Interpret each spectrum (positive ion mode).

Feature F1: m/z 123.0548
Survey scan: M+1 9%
{"peak_mz": [123.0547, 106.0281, 96.0439, 95.0599, 81.0693, 81.0444, 80.0491, 78.0335, 68.0491, 53.0383], "abundance": [100.0, 2.9, 23.9, 5.3, 1.6, 1.8, 63.6, 1.7, 2.7, 5.3], "label": ["C6H7N2O+ (precursor)", "C6H4NO+ (NH3 lost)", "C5H6NO+ (HCN lost)", "", "", "", "C5H6N+ (HNCO lost)", "C5H4N+ (CH3NO lost)", "C4H6N+ (C2HNO lost)", "C4H5+ (C2H2N2O lost)"]}
Annotation: Level 2: Nicotinamide | C6H6N2O | [M+H]+ | NC(=O)c1cccnc1. (Pyridines and derivatives). It comes off at 2.8 min. Energy setting: 35.

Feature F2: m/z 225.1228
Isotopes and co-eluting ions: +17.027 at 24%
{"peak_mz": [220.9215, 182.1488, 128.0065, 126.0545, 98.0596, 86.0961, 85.0531, 84.0440, 70.0648, 69.0443, 63.0565], "abundance": [17.8, 21.3, 20.6, 29.4, 99.6, 22.2, 22.3, 23.4, 100.0, 23.7, 22.0], "label": ["", "", "", "C6H8NO2+ (C5H9NO lost)", "C5H8NO+", "C5H12N+", "", "C4H6NO+", "C4H8N+", "C3H5N2+", ""]}
Annotation: Composition C11H17N2O3+; not identified further. It comes off at 2.8 min. Energy setting: 35.
Structure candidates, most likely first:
- O=CC1CCCN1C(=O)C1CCCN1C=O as [M+H]+ (25%)
- CC(C)C(NC(=O)C1CCCN1C=O)C(=O)O as [M+H-H2O]+ (in silico) (4%)
- none of these (71%)

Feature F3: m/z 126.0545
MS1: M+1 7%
{"peak_mz": [126.0544, 109.0279, 108.0439, 98.0595, 86.8962, 84.9594, 81.0331, 80.0491, 71.0124, 70.0647, 68.9967, 57.0332, 56.0492, 55.0539, 55.0176, 54.0335, 53.0383], "abundance": [100.0, 2.1, 4.2, 3.4, 0.9, 1.2, 6.2, 4.8, 5.7, 3.5, 1.9, 1.9, 6.1, 2.3, 1.7, 2.6, 7.9], "label": ["C6H8NO2+ (precursor)", "C6H5O2+ (NH3 lost)", "C6H6NO+ (H2O lost)", "C5H8NO+ (CO lost)", "", "", "C5H5O+ (CH3NO lost)", "C5H6N+ (CH2O2 lost)", "C3H3O2+ (C3H5N lost)", "C4H8N+ (C2O2 lost)", "C3HO2+ (C3H7N lost)", "C3H5O+ (C3H3NO lost)", "C3H6N+ (C3H2O2 lost)", "C4H7+ (C2HNO2 lost)", "C3H3O+ (C3H5NO lost)", "C3H4N+ (C3H4O2 lost)", "C4H5+ (C2H3NO2 lost)"]}
Annotation: Composition C6H8NO2+; not identified further. It comes off at 2.8 min. Energy setting: 35.

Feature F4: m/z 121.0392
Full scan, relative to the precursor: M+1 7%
{"peak_mz": [121.0391, 93.0443, 66.0335, 56.0492], "abundance": [95.2, 100.0, 24.3, 2.3], "label": ["C6H5N2O+ (precursor)", "C5H5N2+ (CO lost)", "C4H4N+ (C2HNO lost)", ""]}
Annotation: Composition C6H5N2O+; not identified further. It comes off at 2.8 min. Energy setting: 35.
Structure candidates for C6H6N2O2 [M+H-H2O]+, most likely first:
- Urocanic acid, O=C(O)C=Cc1cnc[nH]1 (30%)
- none of these (70%)

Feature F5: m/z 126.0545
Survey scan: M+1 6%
{"peak_mz": [126.0543, 109.0279, 108.0438, 98.0595, 88.0663, 81.0330, 80.0490, 71.0123, 70.0647, 68.9968, 63.0952, 58.0648, 57.0332, 56.0491, 55.0539, 55.0175, 54.0335, 53.0383], "abundance": [100.0, 2.7, 4.4, 2.6, 0.9, 5.2, 4.3, 6.2, 2.7, 2.2, 1.0, 1.0, 2.1, 7.5, 2.5, 1.5, 3.6, 8.2], "label": ["C6H8NO2+ (precursor)", "C6H5O2+ (NH3 lost)", "C6H6NO+ (H2O lost)", "C5H8NO+ (CO lost)", "", "C5H5O+ (CH3NO lost)", "C5H6N+ (CH2O2 lost)", "C3H3O2+ (C3H5N lost)", "C4H8N+ (C2O2 lost)", "C3HO2+ (C3H7N lost)", "", "", "C3H5O+ (C3H3NO lost)", "C3H6N+ (C3H2O2 lost)", "C4H7+ (C2HNO2 lost)", "C3H3O+ (C3H5NO lost)", "C3H4N+ (C3H4O2 lost)", "C4H5+ (C2H3NO2 lost)"]}
Annotation: Likely formula C6H7NO2 ([M+H]+, ion C6H8NO2+). It comes off at 2.5 min. Energy setting: 35.
Structure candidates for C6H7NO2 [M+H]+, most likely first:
- 2-methyl-4H-1,4-oxazepin-5-one, CC1=CNC(=O)C=CO1 (6%)
- Cc1occc(=O)c1N (in silico) (4%)
- Cc1c(N)occc1=O (in silico) (3%)
- none of these (87%)

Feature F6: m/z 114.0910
{"peak_mz": [114.0908, 104.8969, 79.0539, 72.0253, 69.0696, 55.0540], "abundance": [100.0, 6.9, 8.2, 7.1, 17.0, 10.4], "label": ["C6H12NO+ (precursor)", "", "C6H7+ (H2O + NH3 lost)", "", "C5H9+ (CH3NO lost)", "C4H7+ (C2H5NO lost)"]}
Annotation: Composition C6H12NO+; not identified further. It comes off at 2.4 min. Energy setting: 35.

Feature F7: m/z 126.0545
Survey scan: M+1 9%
{"peak_mz": [126.0544, 109.0278, 108.0438, 98.0595, 84.9594, 81.0330, 80.0490, 71.0124, 70.0647, 68.9969, 68.0766, 58.0649, 57.0332, 56.0492, 55.0539, 55.0176, 54.0336, 53.0383], "abundance": [100.0, 3.0, 3.4, 3.4, 1.3, 5.5, 5.6, 7.1, 5.8, 1.3, 0.9, 1.4, 2.0, 6.6, 3.0, 1.7, 4.0, 8.6], "label": ["C6H8NO2+ (precursor)", "C6H5O2+ (NH3 lost)", "C6H6NO+ (H2O lost)", "C5H8NO+ (CO lost)", "", "C5H5O+ (CH3NO lost)", "C5H6N+ (CH2O2 lost)", "C3H3O2+ (C3H5N lost)", "C4H8N+ (C2O2 lost)", "C3HO2+ (C3H7N lost)", "", "", "C3H5O+ (C3H3NO lost)", "C3H6N+ (C3H2O2 lost)", "C4H7+ (C2HNO2 lost)", "C3H3O+ (C3H5NO lost)", "C3H4N+ (C3H4O2 lost)", "C4H5+ (C2H3NO2 lost)"]}
Annotation: Composition C6H8NO2+; not identified further. Possibly formed in the source. It comes off at 2.8 min. Energy setting: 35.

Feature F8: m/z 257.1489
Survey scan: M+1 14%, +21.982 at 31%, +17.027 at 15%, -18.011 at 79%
{"peak_mz": [212.1461, 211.1435, 153.0903, 152.0682, 133.8698, 130.1048, 126.0545, 116.0701, 116.0288, 102.0545, 99.0631, 98.0596, 90.0743, 84.0440, 80.0489, 72.0805, 70.0648, 59.9501], "abundance": [6.6, 9.4, 3.7, 3.7, 3.1, 4.7, 26.6, 21.5, 2.9, 15.9, 6.4, 100.0, 3.2, 18.4, 3.1, 9.8, 42.2, 3.8], "label": ["", "C11H19N2O2+ (CH2O2 lost)", "", "", "", "", "C6H8NO2+", "C5H10NO2+", "", "C4H8NO2+", "", "C5H8NO+", "", "C4H6NO+", "", "C4H10N+", "C4H8N+", ""]}
Annotation: Likely formula C12H20N2O4 ([M+H]+, ion C12H21N2O4+). Likely class: Carboxylic acids and derivatives. It comes off at 2.6 min. Energy setting: 35.
Structure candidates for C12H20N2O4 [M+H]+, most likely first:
- CCC(C)C(NC(=O)CN1CCCC1=O)C(=O)O (16%)
- CCC(C)C(NC(=O)C1CCCN1C=O)C(=O)O (in silico) (12%)
- none of these (72%)

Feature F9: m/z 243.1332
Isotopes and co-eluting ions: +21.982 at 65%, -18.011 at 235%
{"peak_mz": [197.1274, 189.9654, 164.8352, 126.0541, 101.0538, 98.0596, 71.0682, 70.0647, 59.0600], "abundance": [12.4, 10.9, 10.7, 15.0, 11.0, 96.9, 13.3, 43.8, 100.0], "label": ["C10H17N2O2+ (CH2O2 lost)", "", "", "C6H8NO2+", "", "C5H8NO+", "", "C4H8N+", "C2H7N2+"]}
Annotation: Likely formula C11H18N2O4 ([M+H]+, ion C11H19N2O4+). Likely class: Carboxylic acids and derivatives. It comes off at 2.7 min. Energy setting: 35.
Structure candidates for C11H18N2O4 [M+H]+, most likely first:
- CC(C)C(NC(=O)C1CCCN1C=O)C(=O)O (in silico) (8%)
- CC(C)C(NC(=O)CN1CCCC1=O)C(=O)O (5%)
- none of these (87%)

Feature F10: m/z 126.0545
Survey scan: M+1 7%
{"peak_mz": [126.0544, 109.0278, 108.0440, 98.0595, 92.1081, 81.0331, 80.0491, 71.0124, 70.0647, 70.0285, 68.9968, 57.0332, 56.0492, 55.0540, 55.0177, 54.0336, 53.0383], "abundance": [100.0, 3.2, 3.4, 3.0, 0.8, 5.4, 4.1, 8.8, 4.9, 0.9, 1.7, 2.1, 6.0, 2.4, 1.1, 3.6, 8.1], "label": ["C6H8NO2+ (precursor)", "C6H5O2+ (NH3 lost)", "C6H6NO+ (H2O lost)", "C5H8NO+ (CO lost)", "", "C5H5O+ (CH3NO lost)", "C5H6N+ (CH2O2 lost)", "C3H3O2+ (C3H5N lost)", "C4H8N+ (C2O2 lost)", "C3H4NO+ (C3H4O lost)", "C3HO2+ (C3H7N lost)", "C3H5O+ (C3H3NO lost)", "C3H6N+ (C3H2O2 lost)", "C4H7+ (C2HNO2 lost)", "C3H3O+ (C3H5NO lost)", "C3H4N+ (C3H4O2 lost)", "C4H5+ (C2H3NO2 lost)"]}
Annotation: Composition C6H8NO2+; not identified further. It comes off at 2.6 min. Energy setting: 35.

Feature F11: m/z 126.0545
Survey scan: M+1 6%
{"peak_mz": [126.0544, 109.0279, 108.0439, 100.9649, 98.0595, 81.0331, 80.0490, 71.0123, 70.0647, 68.9967, 57.0333, 56.0492, 55.0539, 55.0176, 54.0335, 53.0383], "abundance": [100.0, 2.5, 3.1, 1.0, 3.3, 6.9, 5.1, 7.3, 5.3, 3.0, 2.5, 5.9, 1.2, 1.4, 4.6, 7.9], "label": ["C6H8NO2+ (precursor)", "C6H5O2+ (NH3 lost)", "C6H6NO+ (H2O lost)", "", "C5H8NO+ (CO lost)", "C5H5O+ (CH3NO lost)", "C5H6N+ (CH2O2 lost)", "C3H3O2+ (C3H5N lost)", "C4H8N+ (C2O2 lost)", "C3HO2+ (C3H7N lost)", "C3H5O+ (C3H3NO lost)", "C3H6N+ (C3H2O2 lost)", "C4H7+ (C2HNO2 lost)", "C3H3O+ (C3H5NO lost)", "C3H4N+ (C3H4O2 lost)", "C4H5+ (C2H3NO2 lost)"]}
Annotation: Composition C6H8NO2+; not identified further. It comes off at 2.7 min. Energy setting: 35.

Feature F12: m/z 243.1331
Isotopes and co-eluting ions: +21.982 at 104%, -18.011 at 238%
{"peak_mz": [239.8573, 202.1095, 198.1313, 197.1273, 128.0699, 127.0575, 126.0543, 99.0630, 98.0595, 70.0647, 63.9320, 57.9900], "abundance": [4.6, 3.6, 6.6, 14.3, 9.4, 6.3, 33.1, 9.9, 100.0, 26.7, 4.2, 4.5], "label": ["", "", "", "C10H17N2O2+ (CH2O2 lost)", "C6H10NO2+", "", "C6H8NO2+", "", "C5H8NO+", "C4H8N+", "", ""]}
Annotation: Likely formula C11H18N2O4 ([M+H]+, ion C11H19N2O4+). Likely class: Carboxylic acids and derivatives. It comes off at 2.7 min. Energy setting: 35.
Structure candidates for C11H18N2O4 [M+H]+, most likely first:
- CC(C)C(NC(=O)CN1CCCC1=O)C(=O)O (8%)
- CC(C)C(NC(=O)C1CCCN1C=O)C(=O)O (in silico) (5%)
- none of these (87%)

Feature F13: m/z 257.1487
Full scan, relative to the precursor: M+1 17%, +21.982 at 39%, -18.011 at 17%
{"peak_mz": [174.8727, 173.0915, 142.0856, 140.0703, 116.0700, 112.0751, 98.0596, 90.9746, 85.0644, 70.0647, 57.0695], "abundance": [5.4, 13.9, 11.1, 7.0, 100.0, 17.4, 6.1, 5.6, 7.2, 56.5, 6.8], "label": ["", "C7H13N2O3+ (C5H8O lost)", "C7H12NO2+", "C7H10NO2+", "C5H10NO2+", "C6H10NO+", "C5H8NO+", "", "C5H9O+", "C4H8N+", "C4H9+"]}
Annotation: Likely formula C12H20N2O4 ([M+H]+, ion C12H21N2O4+). Likely class: Carboxylic acids and derivatives. It comes off at 2.8 min. Energy setting: 35.
Structure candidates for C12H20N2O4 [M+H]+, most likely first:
- CC(C)CC(=O)NCC(=O)N1CCCC1C(=O)O (in silico) (7%)
- CCCCC(=O)NCC(=O)N1CCCC1C(=O)O (in silico) (3%)
- none of these (90%)

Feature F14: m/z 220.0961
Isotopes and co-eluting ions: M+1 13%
{"peak_mz": [220.0961, 178.9490, 174.0906, 156.0801, 154.8397, 146.0959, 130.0647, 129.0692, 124.1460, 120.0802, 107.0485, 105.0694, 103.0538, 100.9790, 91.0537, 79.0539], "abundance": [35.4, 9.1, 85.8, 14.4, 8.3, 12.1, 14.2, 15.3, 10.0, 13.6, 16.1, 100.0, 18.1, 8.8, 13.2, 11.3], "label": ["C12H14NO3+ (precursor)", "", "C11H12NO+ (CH2O2 lost)", "C11H10N+ (CH2O2 + H2O lost)", "", "C10H12N+ (C2H2O3 lost)", "C9H8N+ (C3H6O3 lost)", "C10H9+ (C2H5NO3 lost)", "", "C8H10N+", "C7H7O+", "C8H9+", "C8H7+", "", "C7H7+", "C6H7+"]}
Annotation: Composition C12H14NO3+; not identified further. Likely class: Carboxylic acids and derivatives. It comes off at 2.8 min. Energy setting: 35.

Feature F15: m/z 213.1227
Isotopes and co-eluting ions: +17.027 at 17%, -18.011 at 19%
{"peak_mz": [213.1218, 167.1172, 139.1223, 128.1068, 95.0680, 95.0485, 86.0961, 84.0805, 82.0648, 72.0804, 70.0646, 68.0491, 66.9189, 62.0685, 55.0539], "abundance": [62.4, 31.4, 16.7, 10.7, 14.2, 16.7, 26.4, 12.8, 12.3, 100.0, 18.4, 32.5, 10.5, 11.7, 23.8], "label": ["C10H17N2O3+ (precursor)", "C9H15N2O+ (CH2O2 lost)", "C8H15N2+ (C2H2O3 lost)", "C7H14NO+ (C3H3NO2 lost)", "", "C6H7O+", "C5H12N+", "C5H10N+", "C5H8N+", "C4H10N+", "C4H8N+", "C4H6N+", "", "", "C4H7+"]}
Annotation: Likely formula C10H16N2O3 ([M+H]+, ion C10H17N2O3+). Likely class: Carboxylic acids and derivatives. It comes off at 2.7 min. Energy setting: 35.
Structure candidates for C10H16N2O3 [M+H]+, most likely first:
- CC(C)C(NC(=O)C1CC=CN1)C(=O)O (in silico) (6%)
- 2-(2-aminopent-4-ynoylamino)-3-methylbutanoic acid, C#CCC(N)C(=O)NC(C(=O)O)C(C)C (4%)
- 3-methyl-2-[[2-(prop-2-ynylamino)acetyl]amino]butanoic acid, C#CCNCC(=O)NC(C(=O)O)C(C)C (3%)
- none of these (87%)

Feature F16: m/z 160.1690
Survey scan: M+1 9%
{"peak_mz": [160.1689, 142.1583, 104.1065, 100.1116, 92.0520, 58.0648, 57.0696], "abundance": [26.9, 4.4, 2.7, 100.0, 3.0, 33.0, 7.8], "label": ["C9H22NO+ (precursor)", "C9H20N+ (H2O lost)", "", "C6H14N+ (C3H8O lost)", "", "C3H8N+", "C4H9+"]}
Annotation: Likely formula C9H21NO ([M+H]+, ion C9H22NO+). It comes off at 2.7 min. Energy setting: 35.
Structure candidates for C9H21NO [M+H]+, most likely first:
- 4-[butyl(methyl)amino]butan-2-ol, CCCCN(C)CCC(C)O (in silico) (15%)
- none of these (85%)

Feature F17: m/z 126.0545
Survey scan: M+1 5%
{"peak_mz": [126.0544, 109.0278, 108.0439, 98.0596, 81.0331, 80.0491, 71.0124, 70.0647, 68.9967, 57.0332, 56.0491, 55.0539, 55.0176, 54.0336, 53.0383], "abundance": [100.0, 1.9, 4.5, 2.8, 5.6, 5.5, 5.8, 5.8, 2.0, 2.6, 5.5, 2.6, 1.4, 3.5, 7.6], "label": ["C6H8NO2+ (precursor)", "C6H5O2+ (NH3 lost)", "C6H6NO+ (H2O lost)", "C5H8NO+ (CO lost)", "C5H5O+ (CH3NO lost)", "C5H6N+ (CH2O2 lost)", "C3H3O2+ (C3H5N lost)", "C4H8N+ (C2O2 lost)", "C3HO2+ (C3H7N lost)", "C3H5O+ (C3H3NO lost)", "C3H6N+ (C3H2O2 lost)", "C4H7+ (C2HNO2 lost)", "C3H3O+ (C3H5NO lost)", "C3H4N+ (C3H4O2 lost)", "C4H5+ (C2H3NO2 lost)"]}
Annotation: Composition C6H8NO2+; not identified further. It comes off at 2.7 min. Energy setting: 35.

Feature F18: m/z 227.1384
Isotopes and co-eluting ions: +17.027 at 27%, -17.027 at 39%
{"peak_mz": [227.1380, 209.1274, 174.7846, 166.1217, 153.1376, 128.0700, 104.0683, 100.1119, 98.0595, 55.0539], "abundance": [62.8, 61.9, 26.6, 29.6, 31.3, 100.0, 26.7, 59.4, 87.6, 36.1], "label": ["C11H19N2O3+ (precursor)", "C11H17N2O2+ (H2O lost)", "", "C10H16NO+ (CH3NO2 lost)", "C9H17N2+ (C2H2O3 lost)", "C6H10NO2+ (C5H9NO lost)", "", "C6H14N+", "C5H8NO+", "C4H7+"]}
Annotation: Composition C11H19N2O3+; not identified further. It comes off at 2.4 min. Energy setting: 35.
Structure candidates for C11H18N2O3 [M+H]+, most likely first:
- 1-(pyrrolidine-1-carbonyl)piperidine-3-carboxylic acid, O=C(O)C1CCCN(C(=O)N2CCCC2)C1 (32%)
- 3-(pyrrolidine-1-carbonyl)piperidine-1-carboxylic acid, O=C(O)N1CCCC(C(=O)N2CCCC2)C1 (3%)
- none of these (65%)

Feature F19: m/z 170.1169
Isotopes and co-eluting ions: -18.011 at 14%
{"peak_mz": [170.1167, 135.0798, 125.0955, 107.0849, 97.1007, 93.0568, 86.0596, 83.0851, 81.0695, 79.0538, 69.0329, 67.8985, 67.0539, 57.0696, 55.0539], "abundance": [26.2, 11.6, 34.4, 25.5, 42.1, 36.9, 9.0, 40.5, 21.9, 30.0, 11.2, 9.1, 19.2, 22.9, 100.0], "label": ["C9H16NO2+ (precursor)", "C9H11O+ (H2O + NH3 lost)", "C8H13O+ (CH3NO lost)", "C8H11+ (CH5NO2 lost)", "C7H13+ (C2H3NO2 lost)", "C6H7N+•", "C4H8NO+ (C5H8O lost)", "C6H11+ (C3H5NO2 lost)", "C6H9+ (C3H7NO2 lost)", "C6H7+ (C3H9NO2 lost)", "C4H5O+", "", "C5H7+", "C4H9+", "C4H7+"]}
Annotation: Composition C9H16NO2+; not identified further. It comes off at 2.5 min. Energy setting: 35.

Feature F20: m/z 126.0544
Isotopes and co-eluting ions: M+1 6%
{"peak_mz": [126.0544, 117.9944, 109.0279, 108.0439, 98.0595, 81.0331, 80.0491, 71.0124, 70.0647, 68.9967, 57.0332, 56.9647, 56.0491, 55.0539, 55.0175, 54.0335, 53.0383], "abundance": [100.0, 0.8, 2.3, 4.0, 2.3, 7.7, 3.9, 5.8, 3.7, 1.4, 2.5, 0.8, 6.5, 3.1, 1.7, 4.0, 9.1], "label": ["C6H8NO2+ (precursor)", "", "C6H5O2+ (NH3 lost)", "C6H6NO+ (H2O lost)", "C5H8NO+ (CO lost)", "C5H5O+ (CH3NO lost)", "C5H6N+ (CH2O2 lost)", "C3H3O2+ (C3H5N lost)", "C4H8N+ (C2O2 lost)", "C3HO2+ (C3H7N lost)", "C3H5O+ (C3H3NO lost)", "", "C3H6N+ (C3H2O2 lost)", "C4H7+ (C2HNO2 lost)", "C3H3O+ (C3H5NO lost)", "C3H4N+ (C3H4O2 lost)", "C4H5+ (C2H3NO2 lost)"]}
Annotation: Likely formula C6H7NO2 ([M+H]+, ion C6H8NO2+). It comes off at 2.5 min. Energy setting: 35.
Structure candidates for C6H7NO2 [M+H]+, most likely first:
- 2-methyl-4H-1,4-oxazepin-5-one, CC1=CNC(=O)C=CO1 (6%)
- Cc1occc(=O)c1N (in silico) (4%)
- Cc1c(N)occc1=O (in silico) (3%)
- none of these (87%)

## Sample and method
Sample origin: Homo sapiens
Mass spectrometer: Obitrap ID-X Tribrid
Run details: time: 2-10 days (fresh, pre-placement); method: HILIC, positive ESI, metabolomics; material: tibial bone; decomposition stage: Fresh; clinical group: deceased body donor
Dataset: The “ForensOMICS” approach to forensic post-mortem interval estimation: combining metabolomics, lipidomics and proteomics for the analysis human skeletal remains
